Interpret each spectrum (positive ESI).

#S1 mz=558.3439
abundant (>50%): 184.073, 201.163 [C15H21+], 522.322 [C29H48NO5S+]
less abundant (10-50%): 126.022, 161.131 [C12H17+], 175.148 [C13H19+], 189.163 [C14H21+], 215.178 [C16H23+], 236.058, 243.212, 283.239 [C21H31+], 379.299, 504.316 [C29H46NO4S+], 523.328
Which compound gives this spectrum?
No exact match. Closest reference: a known compound, CC(CCC(O)C(C)C(=O)O)C1CCC2C3C(O)CC4CC(O)CCC4(C)C3CCC12C ([M+H]+ 451.3418), shifted by +107.0041 (+C2H5NO2S). Formula C29H51NO7S, [M+H]+. The link is tentative. Eluted at 307 s.

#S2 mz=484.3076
abundant (>50%): 126.022 [C2H8NO3S+], 341.282 [C24H37O+]
less abundant (10-50%): 135.116 [C10H15+], 145.099, 147.117 [C11H15+], 149.132 [C11H17+], 161.132 [C12H17+], 201.163 [C15H21+], 213.165, 215.181, 323.270 [C24H35+], 365.320, 383.329, 466.296 [C26H44NO4S+]
Identity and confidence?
Tentative: Taurolithocholic acid (C26H45NO5S, [M+H]+), O=C(CCC(C)C1CCC2C3CCC4CC(O)CCC4(C)C3CCC12C)NCCS(=O)(=O)O, or a close isomer. Ambiguous: CC(CCC(=O)NCCS(=O)(=O)O)C1CCC2C3CCC4CCCCC4(C)C3CC(O)C12C fits too. (Lipids and lipid-like molecules > Steroids and steroid derivatives). Eluted at 321 s.

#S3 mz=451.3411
abundant (>50%): 135.117 [C10H15+], 147.116 [C11H15+], 149.132 [C11H17+], 157.086 [C8H13O3+], 161.133 [C12H17+], 175.147 [C13H19+], 201.163 [C15H21+], 215.178 [C16H23+], 255.214, 283.243, 397.307 [C27H41O2+], 415.322 [C27H43O3+]
less abundant (10-50%): 145.101 [C11H13+], 173.134
What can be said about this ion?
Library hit: CC(CCC(O)C(C)C(=O)O)C1CCC2C3C(O)CC4CC(O)CCC4(C)C3CCC12C; C27H46O5; [M+H]+. Eluted at 337 s.

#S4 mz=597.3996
abundant (>50%): 367.333 [C27H43+]
less abundant (10-50%): 109.100 [C8H13+], 141.019 [C6H5O4+], 149.132 [C11H17+], 189.164 [C14H21+], 201.163 [C15H21+], 203.180 [C15H23+], 215.178 [C16H23+], 229.194 [C17H25+], 255.210 [C19H27+], 257.225 [C19H29+], 368.338, 385.340
low abundance (<10%): 161.133 [C12H17+]
Annotation?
Likely formula C33H56O9 ([M+H]+, ion C33H57O9+). Class: Steroids and steroid derivatives. Eluted at 340 s.

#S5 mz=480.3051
abundant (>50%): 339.285
less abundant (10-50%): 121.101 [C9H13+], 308.292 [C20H38NO+], 340.291
low abundance (<10%): 95.086 [C7H11+], 97.104, 100.041, 107.089, 135.119, 149.130, 201.162 [C15H21+], 215.177 [C16H23+], 341.291, 365.313
What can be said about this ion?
Level 3: LPE 18:1 | C23H46NO7P | [M+H]+. Eluted at 355 s.

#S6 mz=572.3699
abundant (>50%): 184.074
less abundant (10-50%): 104.107 [C5H14NO+], 511.274
low abundance (<10%): 125.003, 185.077, 511.223, 572.370 [C30H55NO7P+ (precursor)]
Best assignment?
lysophosphatidylcholine; LPC 22:4; C30H54NO7P; [M+H]+. The chain is known only by its carbons and double bonds. Eluted at 372 s.

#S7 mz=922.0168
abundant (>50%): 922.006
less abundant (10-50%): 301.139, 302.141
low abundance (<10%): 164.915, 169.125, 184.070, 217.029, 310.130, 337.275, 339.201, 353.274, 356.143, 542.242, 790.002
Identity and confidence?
Unknown. Eluted at 380 s.

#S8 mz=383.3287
abundant (>50%): 254.200, 255.208 [C19H27+]
less abundant (10-50%): 133.102 [C10H13+], 145.101 [C11H13+], 147.117 [C11H15+], 159.116 [C12H15+], 161.133 [C12H17+], 173.135, 199.147 [C15H19+], 201.162 [C15H21+], 239.179 [C18H23+], 253.194 [C19H25+], 256.212, 365.320 [C27H41+]
Annotation?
Ion formula C27H43O+; adduct and structure open. Class: Steroids and steroid derivatives. Eluted at 386 s.

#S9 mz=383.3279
abundant (>50%): 145.100 [C11H13+], 147.118 [C11H15+], 159.119, 187.149 [C14H19+], 199.147 [C15H19+], 227.178 [C17H23+], 257.220, 365.317 [C27H41+]
less abundant (10-50%): 107.085 [C8H11+], 161.133 [C12H17+], 171.122, 173.130, 215.177, 271.237
Identity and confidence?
Ion formula C27H43O+; adduct and structure open. Class: Steroids and steroid derivatives. Eluted at 425 s.

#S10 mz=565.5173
abundant (>50%): 265.253 [C18H33O+]
less abundant (10-50%): 95.083, 107.088, 109.103, 111.080 [C7H11O+], 121.102 [C9H13+], 135.115 [C10H15+], 139.111 [C9H15O+], 149.131 [C11H17+], 163.148 [C12H19+], 177.166, 247.241 [C18H31+], 248.246, 266.250
What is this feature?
Ion formula C36H69O4+; adduct and structure open. Class: Fatty Acyls. Eluted at 458 s.

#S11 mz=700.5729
abundant (>50%): 264.266
less abundant (10-50%): 158.963, 226.950, 252.270 [C17H34N+], 265.271
low abundance (<10%): 184.073, 200.956, 256.270, 264.213, 282.279 [C18H36NO+], 283.287, 520.499, 521.512 [C38H65+], 682.535
Annotation?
Level 3: HexCer 18:1;O2/16:0 | C40H77NO8 | [M+H]+. Eluted at 519 s.

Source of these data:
Source given for the study: animalia
Instrument: maXis
Preparation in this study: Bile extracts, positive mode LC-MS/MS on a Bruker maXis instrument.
Material: bile
Method: positive mode LC-MS/MS, maXis
Dataset: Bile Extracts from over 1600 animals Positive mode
